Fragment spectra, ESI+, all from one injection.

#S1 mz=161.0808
strong (>30%): 69.070 [C5H9+ loss of C2H4O4] 133.065 143.070 [C7H11O3+ loss of H2O]
medium (5-30%): 73.065 [C4H9O+ loss of C3H4O3] 87.044 [C4H7O2+ loss of C3H6O2] 97.065 [C6H9O+ loss of CH2O2 + H2O] 101.060 [C5H9O2+ loss of C2H4O2] 105.070 115.075 [C6H11O2+ loss of CH2O2] 119.086 125.060 [C7H9O2+ loss of 2 H2O] 129.055 [C6H9O3+ loss of CH4O] 133.101 161.081 [precursor]
Identity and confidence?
Likely formula C7H12O4 ([M+H]+, ion C7H13O4+). Estimated probability 0.96. tR 931 s.

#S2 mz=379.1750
strong (>30%): 241.122 [C16H17O2+] 255.138 [C17H19O2+] 273.149 [C17H21O3+] 283.133 [C18H19O3+ loss of C2H8O4] 287.128 [C17H19O4+ loss of C3H8O3] 301.143 [C18H21O4+ loss of C2H6O3] 315.160 [C19H23O4+ loss of CH2O2 + H2O] 319.117 [C17H19O6+ loss of C3H8O] 319.153 [C18H23O5+ loss of C2H4O2] 329.139 [C19H21O5+ loss of CH6O2] 333.170 [C19H25O5+ loss of CH2O2] 347.148 [C19H23O6+ loss of CH4O] 361.165 [C20H25O6+ loss of H2O] 379.175 [precursor]
Which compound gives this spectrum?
Likely formula C20H26O7 ([M+H]+, ion C20H27O7+). Estimated probability 0.98. tR 932 s.

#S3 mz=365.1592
strong (>30%): 227.107 [C15H15O2+] 245.117 [C15H17O3+] 259.133 [C16H19O3+] 273.112 [C16H17O4+ loss of C3H8O3] 287.128 [C17H19O4+ loss of C2H6O3] 301.143 [C18H21O4+ loss of CH2O2 + H2O] 305.138 [C17H21O5+ loss of C2H4O2] 315.123 [C18H19O5+ loss of CH6O2] 319.154 [C18H23O5+ loss of CH2O2] 333.133 [C18H21O6+ loss of CH4O] 347.149 [C19H23O6+ loss of H2O] 347.185 365.158 [precursor]
medium (5-30%): 329.175
Which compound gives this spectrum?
Likely formula C19H24O7 ([M+H]+, ion C19H25O7+). Estimated probability 0.88. tR 932 s.

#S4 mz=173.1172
strong (>30%): 95.086 [C7H11+ loss of C2H6O3] 113.096 [C7H13O+ loss of C2H4O2] 130.159 141.091 [C8H13O2+ loss of CH4O]
medium (5-30%): 57.070 [C4H9+] 99.081 [C6H11O+ loss of C3H6O2] 109.101 [C8H13+ loss of CH2O2 + H2O] 117.102 123.081 [C8H11O+ loss of CH6O2] 145.101 156.138
weak (<5%): 67.054 100.076 113.060 [C6H9O2+ loss of C3H8O]
What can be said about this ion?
Likely formula C9H16O3 ([M+H]+, ion C9H17O3+). Estimated probability 0.95. tR 934 s.

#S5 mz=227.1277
strong (>30%): 121.101 [C9H13+] 123.080 [C8H11O+] 135.080 [C9H11O+ loss of C3H8O3] 149.096 [C10H13O+ loss of C2H6O3] 167.107 [C10H15O2+ loss of C2H4O2] 169.086 [C9H13O3+ loss of C3H6O] 177.091 [C11H13O2+ loss of CH6O2] 195.102 [C11H15O3+ loss of CH4O] 209.117 [C12H17O3+ loss of H2O] 209.154 227.128 [precursor]
medium (5-30%): 107.086 [C8H11+] 153.091 [C9H13O2+ loss of C3H6O2] 163.112 [C11H15O+ loss of CH2O2 + H2O]
Annotation?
Ion formula C12H19O4+; adduct and structure open. Estimated probability 1.00. tR 934 s.

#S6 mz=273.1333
strong (>30%): 95.086 [C7H11+] 107.086 [C8H11+] 111.044 [C6H7O2+] 135.081 [C9H11O+] 139.112 [C9H15O+] 163.075 [C10H11O2+] 167.107 [C10H15O2+] 171.102 [C9H15O3+] 177.091 [C11H13O2+ loss of C2H8O4] 181.086 [C10H13O3+ loss of C3H8O3] 195.102 [C11H15O3+ loss of C2H6O3] 213.091 223.097 [C12H15O4+ loss of CH6O2] 241.107 [C12H17O5+ loss of CH4O]
What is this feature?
Likely formula C13H20O6 ([M+H]+, ion C13H21O6+). Estimated probability 0.93. tR 936 s.

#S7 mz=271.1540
strong (>30%): 133.101 [C10H13+] 151.075 [C9H11O2+] 175.112 [C12H15O+ loss of C2H8O4] 179.070 179.107 [C11H15O2+ loss of C3H8O3] 183.102 [C10H15O3+ loss of C4H8O2] 193.086 [C11H13O3+ loss of C3H10O2] 193.122 [C12H17O2+ loss of C2H6O3] 203.107 [C13H15O2+ loss of CH8O3] 211.096 [C11H15O4+ loss of C3H8O] 221.117 [C13H17O3+ loss of CH6O2] 239.092 239.128 [C13H19O4+ loss of CH4O] 253.143 [C14H21O4+ loss of H2O]
Annotation?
Ion formula C14H23O5+; adduct and structure open. Estimated probability 1.00. tR 936 s.

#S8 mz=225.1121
strong (>30%): 151.112 [C10H15O+ loss of C2H2O3] 161.132 165.091 [C10H13O2+ loss of C2H4O2] 193.086 [C11H13O3+ loss of CH4O] 207.138 225.112 [precursor]
medium (5-30%): 119.086 [C9H11+] 123.080 [C8H11O+] 137.096 [C9H13O+ loss of C3H4O3] 147.080 [C10H11O+ loss of C2H6O3] 151.075 [C9H11O2+ loss of C3H6O2] 179.107 [C11H15O2+ loss of CH2O2] 179.143 189.127
Annotation?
Ion formula C12H17O4+; adduct and structure open. Estimated probability 1.00. tR 937 s.

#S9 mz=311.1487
strong (>30%): 173.096 [C12H13O+] 177.091 [C11H13O2+] 191.071 [C11H11O3+] 191.107 [C12H15O2+] 205.123 [C13H17O2+] 215.107 [C14H15O2+ loss of C2H8O4] 219.102 [C13H15O3+ loss of C3H8O3] 233.117 [C14H17O3+ loss of C2H6O3] 251.128 [C14H19O4+ loss of C2H4O2] 261.113 [C15H17O4+ loss of CH6O2] 265.144 [C15H21O4+ loss of CH2O2] 279.123 [C15H19O5+ loss of CH4O] 293.138 [C16H21O5+ loss of H2O] 311.148 [precursor]
What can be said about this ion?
Likely formula C16H22O6 ([M+H]+, ion C16H23O6+). Estimated probability 0.88. tR 937 s.

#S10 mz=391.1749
strong (>30%): 149.023 [C8H5O3+] 267.138 [C18H19O2+] 285.149 [C18H21O3+] 299.127 [C18H19O4+ loss of C3H8O3] 313.144 [C19H21O4+ loss of C2H6O3] 327.159 [C20H23O4+ loss of CH2O2 + H2O] 331.153 341.138 [C20H21O5+ loss of CH6O2] 345.169 [C20H25O5+ loss of CH2O2] 359.148 [C20H23O6+ loss of CH4O] 373.165 [C21H25O6+ loss of H2O] 391.175 [precursor]
medium (5-30%): 253.122 [C17H17O2+] 271.133 [C17H19O3+]
Which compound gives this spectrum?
Likely formula C21H26O7 ([M+H]+, ion C21H27O7+). Estimated probability 0.83. tR 938 s.
Candidates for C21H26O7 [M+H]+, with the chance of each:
  COC1=CC(O)C2CC3OC(=O)CC4C(C)=C(OC)C(=O)C(C2(C)C1=O)C34C 0.08
  Salvinorin B, COC(=O)C1CC(O)C(=O)C2C1(C)CCC1C(=O)OC(c3ccoc3)CC12C 0.06
  none of these 0.86

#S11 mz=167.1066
strong (>30%): 93.070 [C7H9+ loss of C3H6O2] 107.086 [C8H11+ loss of C2H4O2] 135.081 [C9H11O+ loss of CH4O] 167.107 [precursor]
medium (5-30%): 79.054 [C6H7+ loss of C4H8O2] 91.054 [C7H7+ loss of C3H8O2] 117.070 [C9H9+ loss of CH6O2] 121.101 [C9H13+ loss of CH2O2] 139.075 [C8H11O2+ loss of C2H4] 139.112 [C9H15O+ loss of CO] 149.096 [C10H13O+ loss of H2O]
weak (<5%): 107.049 [C7H7O+ loss of C3H8O] 109.065 [C7H9O+ loss of C3H6O] 125.096 [C8H13O+ loss of C2H2O]
Annotation?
Ion formula C10H15O2+; adduct and structure open. Estimated probability 1.00. tR 938 s.

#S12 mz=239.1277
strong (>30%): 161.096 [C11H13O+ loss of C2H6O3] 163.075 [C10H11O2+ loss of C3H8O2] 179.107 [C11H15O2+ loss of C2H4O2] 207.102 [C12H15O3+ loss of CH4O] 239.128 [precursor]
medium (5-30%): 105.033 [C7H5O+] 107.086 [C8H11+] 119.086 [C9H11+] 133.101 [C10H13+] 165.091 [C10H13O2+ loss of C3H6O2] 179.070 [C10H11O3+ loss of C3H8O] 193.122 [C12H17O2+ loss of CH2O2] 195.081 221.117 [C13H17O3+ loss of H2O]
What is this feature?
Ion formula C13H19O4+; adduct and structure open. Estimated probability 1.00. tR 938 s.

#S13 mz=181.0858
strong (>30%): 107.086 [C8H11+ loss of C2H2O3] 125.096 [C8H13O+ loss of C2O2] 153.091 [C9H13O2+ loss of CO] 181.086 [precursor]
medium (5-30%): 55.018 [C3H3O+] 79.054 [C6H7+] 91.054 [C7H7+ loss of C3H6O3] 93.070 [C7H9+ loss of C3H4O3] 111.044 [C6H7O2+ loss of C4H6O] 117.070 [C9H9+ loss of CH2O2 + H2O] 121.101 135.080 [C9H11O+ loss of CH2O2] 149.096 163.075 [C10H11O2+ loss of H2O]
Annotation?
Ion formula C10H13O3+; adduct and structure open. Estimated probability 1.00. tR 938 s.

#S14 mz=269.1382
strong (>30%): 177.091 [C11H13O2+ loss of C3H8O3] 191.107 [C12H15O2+ loss of C2H6O3] 195.102 [C11H15O3+ loss of C3H6O2] 209.117 [C12H17O3+ loss of C2H4O2] 219.102 [C13H15O3+ loss of CH6O2] 237.112 [C13H17O4+ loss of CH4O] 269.138 [precursor]
medium (5-30%): 107.086 [C8H11+] 135.080 [C9H11O+] 149.096 [C10H13O+] 163.075 [C10H11O2+] 167.107 [C10H15O2+] 205.086 [C12H13O3+ loss of C2H8O2] 251.128 [C14H19O4+ loss of H2O]
Annotation?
Likely formula C14H20O5 ([M+H]+, ion C14H21O5+). Estimated probability 0.88. tR 939 s.

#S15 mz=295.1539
strong (>30%): 177.091 [C11H13O2+] 203.107 [C13H15O2+ loss of C3H8O3] 205.086 [C12H13O3+ loss of C4H10O2] 217.123 [C14H17O2+ loss of C2H6O3] 221.117 [C13H17O3+ loss of C3H6O2] 235.133 [C14H19O3+ loss of C2H4O2] 263.128 [C15H19O4+ loss of CH4O] 277.144 [C16H21O4+ loss of H2O] 295.154 [precursor]
medium (5-30%): 153.091 [C9H13O2+] 175.112 [C12H15O+] 189.091 [C12H13O2+] 235.096 [C13H15O4+ loss of C3H8O] 237.112 [C13H17O4+ loss of C3H6O]
Annotation?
Ion formula C16H23O5+; adduct and structure open. Estimated probability 0.99. tR 939 s.

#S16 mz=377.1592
strong (>30%): 137.060 [C8H9O2+] 331.154 [C19H23O5+ loss of CH2O2] 359.149 [C20H23O6+ loss of H2O] 377.159 [precursor]
medium (5-30%): 203.070 [C12H11O3+] 205.086 [C12H13O3+] 243.138 [C16H19O2+] 257.117 [C16H17O3+] 271.133 [C17H19O3+] 299.128 [C18H19O4+ loss of C2H6O3] 313.143 [C19H21O4+ loss of CH2O2 + H2O] 317.138 [C18H21O5+ loss of C2H4O2] 341.138 [C20H21O5+ loss of 2 H2O] 345.132
Identity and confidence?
Ion formula C20H25O7+; adduct and structure open. Estimated probability 0.99. tR 940 s.

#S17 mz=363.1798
strong (>30%): 257.154 [C17H21O2+] 271.133 [C17H19O3+ loss of C3H8O3] 285.112 [C17H17O4+ loss of C3H10O2] 285.148 [C18H21O3+ loss of C2H6O3] 299.164 [C19H23O3+ loss of CH2O2 + H2O] 303.123 [C17H19O5+ loss of C3H8O] 303.158 [C18H23O4+ loss of C2H4O2] 317.138 [C18H21O5+ loss of C2H6O] 317.174 [C19H25O4+ loss of CH2O2] 331.117 331.153 345.134 345.169 [C20H25O5+ loss of H2O] 363.180 [precursor]
What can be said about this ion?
Ion formula C20H27O6+; adduct and structure open. Estimated probability 1.00. tR 940 s.

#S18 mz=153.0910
strong (>30%): 55.018 [C3H3O+ loss of C6H10O] 125.096 [C8H13O+ loss of CO] 153.091 [precursor]
medium (5-30%): 79.054 [C6H7+ loss of C3H6O2] 81.070 [C6H9+ loss of C3H4O2] 93.070 [C7H9+ loss of C2H4O2] 97.065 [C6H9O+ loss of C3H4O] 97.101 [C7H13+ loss of C2O2] 107.086 [C8H11+ loss of CH2O2] 109.101 [C8H13+ loss of CO2] 111.044 [C6H7O2+ loss of C3H6] 125.060 [C7H9O2+ loss of C2H4] 135.080 [C9H11O+ loss of H2O] 135.117
What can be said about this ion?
Ion formula C9H13O2+; adduct and structure open. Estimated probability 1.00. Possibly an in-source product of S13. tR 941 s.

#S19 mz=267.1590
strong (>30%): 133.101 [C10H13+] 137.060 [C8H9O2+] 147.081 [C10H11O+] 151.075 [C9H11O2+] 175.075 189.091 [C12H13O2+ loss of C3H10O2] 189.127 [C13H17O+ loss of C2H6O3] 207.102 [C12H15O3+ loss of C3H8O] 207.138 [C13H19O2+ loss of C2H4O2] 217.123 [C14H17O2+ loss of CH6O2] 235.097 235.133 [C14H19O3+ loss of CH4O] 249.149 [C15H21O3+ loss of H2O] 267.159 [precursor]
Which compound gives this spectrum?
Ion formula C15H23O4+; adduct and structure open. Estimated probability 0.99. tR 941 s.

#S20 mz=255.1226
strong (>30%): 107.086 [C8H11+] 119.086 [C9H11+] 121.101 [C9H13+] 123.080 [C8H11O+] 133.101 [C10H13+] 135.081 [C9H11O+] 149.096 [C10H13O+] 151.112 [C10H15O+] 163.075 [C10H11O2+ loss of C3H8O3] 167.107 [C10H15O2+ loss of C3H4O3] 177.091 [C11H13O2+ loss of C2H6O3] 195.102 [C11H15O3+ loss of C2H4O2] 223.097 [C12H15O4+ loss of CH4O] 255.123 [precursor]
Identity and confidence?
Ion formula C13H19O5+; adduct and structure open. Estimated probability 1.00. tR 942 s.

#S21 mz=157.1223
strong (>30%): 69.070 [C5H9+ loss of C4H8O2] 129.091 [C7H13O2+ loss of C2H4]
medium (5-30%): 73.065 [C4H9O+ loss of C5H8O] 79.054 [C6H7+ loss of C3H10O2] 81.070 [C6H9+ loss of C3H8O2] 93.070 [C7H9+ loss of C2H8O2] 95.086 [C7H11+ loss of C2H6O2] 97.065 [C6H9O+ loss of C3H8O] 97.101 [C7H13+ loss of C2H4O2] 111.080 [C7H11O+ loss of C2H6O] 111.117 [C8H15+ loss of CH2O2] 121.101 [C9H13+ loss of 2 H2O] 139.112 [C9H15O+ loss of H2O] 143.070
What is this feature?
Likely formula C9H16O2 ([M+H]+, ion C9H17O2+). Estimated probability 0.95. tR 942 s.

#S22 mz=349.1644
strong (>30%): 243.138 [C16H19O2+] 271.133 [C17H19O3+ loss of C2H6O3] 285.149 [C18H21O3+ loss of CH2O2 + H2O] 289.143 [C17H21O4+ loss of C2H4O2] 303.159 [C18H23O4+ loss of CH2O2] 317.137 331.154 [C19H23O5+ loss of H2O] 349.163 [precursor]
medium (5-30%): 215.107 [C14H15O2+] 225.127 [C16H17O+] 229.123 [C15H17O2+] 253.122 [C17H17O2+ loss of C2H8O4] 257.154 [C17H21O2+ loss of C2H4O4] 331.189
What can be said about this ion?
Ion formula C19H25O6+; adduct and structure open. Estimated probability 1.00. tR 943 s.

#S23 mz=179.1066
strong (>30%): 119.086 [C9H11+ loss of C2H4O2] 133.101 [C10H13+ loss of CH2O2] 147.044 161.096 [C11H13O+ loss of H2O] 179.107 [precursor]
medium (5-30%): 91.054 [C7H7+ loss of C4H8O2] 105.070 [C8H9+ loss of C3H6O2] 107.085 [C8H11+ loss of C3H4O2] 123.080 [C8H11O+ loss of C3H4O] 137.060 [C8H9O2+ loss of C3H6] 137.096 [C9H13O+ loss of C2H2O] 147.081 [C10H11O+ loss of CH4O] 151.075 [C9H11O2+ loss of C2H4] 151.112 [C10H15O+ loss of CO]
Identity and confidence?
Ion formula C11H15O2+; adduct and structure open. Estimated probability 1.00. tR 943 s.

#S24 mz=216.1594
strong (>30%): 121.101 [C9H13+ loss of C2H9NO3] 129.091 [C7H13O2+ loss of C4H9NO] 139.112 [C9H15O+ loss of C2H7NO2] 181.122 [C11H17O2+ loss of H2O + NH3]
medium (5-30%): 69.070 [C5H9+] 71.049 [C4H7O+] 97.065 [C6H9O+] 107.086 [C8H11+] 120.089 138.100 149.096 [C10H13O+ loss of CH9NO2] 166.094 167.107 [C10H15O2+ loss of CH7NO] 199.133 [C11H19O3+ loss of NH3]
Annotation?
Likely formula C11H18O3 ([M+NH4]+, ion C11H22NO3+). Estimated probability 0.96. tR 943 s.

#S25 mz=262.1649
strong (>30%): 153.091 [C9H13O2+] 181.086 [C10H13O3+ loss of C2H11NO2] 199.096 [C10H15O4+ loss of C2H9NO] 213.112 [C11H17O4+ loss of CH7NO]
medium (5-30%): 107.086 [C8H11+] 125.096 [C8H13O+] 135.081 [C9H11O+] 167.107 [C10H15O2+ loss of C2H9NO3] 171.102 [C9H15O3+ loss of C3H9NO2] 185.117 [C10H17O3+ loss of C2H7NO2] 216.175 217.161
weak (<5%): 163.076 [C10H11O2+ loss of C2H13NO3] 245.139 [C12H21O5+ loss of NH3]
Annotation?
Likely formula C12H20O5 ([M+NH4]+, ion C12H24NO5+). Estimated probability 0.98. tR 944 s.
Candidates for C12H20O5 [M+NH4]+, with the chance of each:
  dimethyl 4-oxodecanedioate, COC(=O)CCCCCC(=O)CCC(=O)OC 0.42
  dimethyl 5-oxodecanedioate, COC(=O)CCCCC(=O)CCCC(=O)OC 0.04
  none of these 0.54

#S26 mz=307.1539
strong (>30%): 187.112 [C13H15O+] 229.122 [C15H17O2+ loss of C2H6O3] 247.133 [C15H19O3+ loss of C2H4O2] 261.149 [C16H21O3+ loss of CH2O2] 275.128 [C16H19O4+ loss of CH4O] 289.143 [C17H21O4+ loss of H2O] 307.153 [precursor]
medium (5-30%): 173.096 [C12H13O+] 201.127 [C14H17O+] 215.107 [C14H15O2+ loss of C3H8O3] 233.118 [C14H17O3+ loss of C3H6O2] 247.096 [C14H15O4+ loss of C3H8O] 275.091 289.180
Best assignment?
Ion formula C17H23O5+; adduct and structure open. Estimated probability 0.99. tR 944 s.

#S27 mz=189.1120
strong (>30%): 69.070 [C5H9+] 111.080 [C7H11O+ loss of C2H6O3] 129.091 [C7H13O2+ loss of C2H4O2] 143.070 [C7H11O3+ loss of C2H6O] 175.097 [C8H15O4+ loss of CH2]
medium (5-30%): 79.054 [C6H7+] 81.070 [C6H9+] 93.070 [C7H9+ loss of C2H8O4] 97.065 [C6H9O+ loss of C3H8O3] 97.101 [C7H13+ loss of C2H4O4] 121.101 125.060 [C7H9O2+ loss of C2H8O2] 139.112 157.086 [C8H13O3+ loss of CH4O]
What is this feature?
Likely formula C9H16O4 ([M+H]+, ion C9H17O4+). Estimated probability 0.97. tR 945 s.

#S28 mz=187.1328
strong (>30%): 109.101 [C8H13+ loss of C2H6O3]
medium (5-30%): 67.054 [C5H7+] 127.112 [C8H15O+ loss of C2H4O2] 137.096 [C9H13O+ loss of CH6O2] 155.107 [C9H15O2+ loss of CH4O] 173.117 [C9H17O3+ loss of CH2]
weak (<5%): 95.086
What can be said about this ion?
Ion formula C10H19O3+; adduct and structure open. Estimated probability 1.00. tR 945 s.

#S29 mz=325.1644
strong (>30%): 191.107 [C12H15O2+] 205.086 [C12H13O3+] 219.102 [C13H15O3+] 229.122 [C15H17O2+ loss of C2H8O4] 233.081 233.117 [C14H17O3+ loss of C3H8O3] 247.097 [C14H15O4+ loss of C3H10O2] 247.133 [C15H19O3+ loss of C2H6O3] 265.108 [C14H17O5+ loss of C3H8O] 265.143 [C15H21O4+ loss of C2H4O2] 275.128 [C16H19O4+ loss of CH6O2] 293.139 [C16H21O5+ loss of CH4O] 307.153 [C17H23O5+ loss of H2O] 325.164 [precursor]
Annotation?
Likely formula C17H24O6 ([M+H]+, ion C17H25O6+). Estimated probability 0.87. tR 946 s.

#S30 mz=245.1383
strong (>30%): 153.091 [C9H13O2+ loss of C3H8O3] 181.086 [C10H13O3+ loss of C2H8O2]
medium (5-30%): 93.070 [C7H9+] 107.085 [C8H11+] 115.039 [C5H7O3+] 125.096 [C8H13O+] 135.081 [C9H11O+] 139.076 [C8H11O2+] 163.076 [C10H11O2+ loss of C2H10O3] 167.107 [C10H15O2+ loss of C2H6O3] 171.102 [C9H15O3+ loss of C3H6O2] 185.117 [C10H17O3+ loss of C2H4O2] 199.097 [C10H15O4+ loss of C2H6O] 213.112 [C11H17O4+ loss of CH4O]
Which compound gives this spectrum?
Likely formula C12H20O5 ([M+H]+, ion C12H21O5+). Estimated probability 0.98. tR 947 s.

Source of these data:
Source given for the study: environmental samples
Preparation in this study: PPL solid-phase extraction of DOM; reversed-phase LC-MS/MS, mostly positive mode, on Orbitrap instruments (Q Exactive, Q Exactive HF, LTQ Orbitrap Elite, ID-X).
Method: laboratory 24
Extract: PPL solid-phase extraction
Material: algae extract 15% in marine DOM
Project: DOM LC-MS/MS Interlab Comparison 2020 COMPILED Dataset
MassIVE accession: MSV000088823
